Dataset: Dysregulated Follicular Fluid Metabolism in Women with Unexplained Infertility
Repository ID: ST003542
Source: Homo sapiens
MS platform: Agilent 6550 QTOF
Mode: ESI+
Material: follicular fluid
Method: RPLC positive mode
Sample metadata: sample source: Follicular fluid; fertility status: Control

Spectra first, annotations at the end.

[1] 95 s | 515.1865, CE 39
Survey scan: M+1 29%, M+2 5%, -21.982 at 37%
pk 498.1447 5;
pk 397.0653 7 C22H14NaO6+ loss of C4H14N4;
pk 322.0772 16 C15H13N3NaO4+ loss of C11H15NO2;
pk 299.0295 6;
pk 291.0675 8 C10H12N4NaO5+;
pk 277.0501 100;
pk 270.0938 12 C10H14N4O5+•;
pk 269.0868 73;
pk 261.0922 7;
pk 253.0471 4;
pk 251.0817 5;
pk 240.0922 8;
pk 227.0785 30;
pk 225.0850 25 C10H13N2O4+;
pk 209.9347 11;
pk 181.0730 36 C10H10N2Na+;
pk 159.0925 5;
pk 123.0516 7 C4H8N2NaO+
[2] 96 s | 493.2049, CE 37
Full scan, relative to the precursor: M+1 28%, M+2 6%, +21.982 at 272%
pk 247.1043 6;
pk 229.0966 4;
pk 205.0941 5;
pk 202.1044 9;
pk 201.1002 41 C12H13N2O+;
pk 189.0723 13;
pk 188.0694 100 C11H10NO2+;
pk 187.0860 14 C11H11N2O+;
pk 170.0568 19;
pk 160.0940 6;
pk 160.0735 6;
pk 159.0904 98 C10H11N2+;
pk 157.0749 3;
pk 146.0585 18 C9H8NO+;
pk 144.0806 6;
pk 132.0788 13 C9H10N+;
pk 130.0641 26 C9H8N+;
pk 118.0632 4 C8H8N+
[3] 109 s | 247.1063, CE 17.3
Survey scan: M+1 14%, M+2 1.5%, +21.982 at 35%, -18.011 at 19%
pk 205.0966 2;
pk 202.1069 3;
pk 201.1001 25 C12H13N2O+ loss of CH2O2;
pk 189.0714 13;
pk 188.0687 88 C11H10NO2+ (piece *C(Cc1c[nH]c2ccccc12)C(=O)O);
pk 187.0857 12 C11H11N2O+ loss of C2H4O2;
pk 183.0896 2 C12H11N2+ loss of CH2O2 + H2O;
pk 170.0601 11;
pk 169.0748 3 C11H9N2+ loss of C2H6O3;
pk 160.0925 7;
pk 159.0898 100 C10H11N2+ tryptophan immonium;
pk 147.0636 3;
pk 146.0593 30 C9H8NO+ loss of C4H7NO2;
pk 144.0793 9 C10H10N+ loss of C3H5NO3;
pk 142.0650 6;
pk 132.0797 16 C9H10N+ (piece *Cc1c[nH]c2ccccc12);
pk 130.0640 22 C9H8N+ indolylmethyl (quinolinium);
pk 118.0637 7 C8H8N+ (piece *c1c[nH]c2ccccc12)

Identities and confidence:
1 (515.1865): Composition C26H28N4NaO6+; not identified further. This ion alone may not settle the call. (p = 0.96)
2 (493.2049): Composition C26H29N4O6+; not identified further. Class: Carboxylic acids and derivatives.
Candidates for C13H14N2O3 [2M+H]+, with the chance of each: N-Acetyltryptophan, CC(=O)NC(Cc1c[nH]c2ccccc12)C(=O)O, p=0.30; other, p=0.70
3 (247.1063): C13H14N2O3, seen as [M+H]+. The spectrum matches N-Acetyltryptophan, CC(=O)NC(Cc1c[nH]c2ccccc12)C(=O)O (MSI level 2). Class: Carboxylic acids and derivatives.
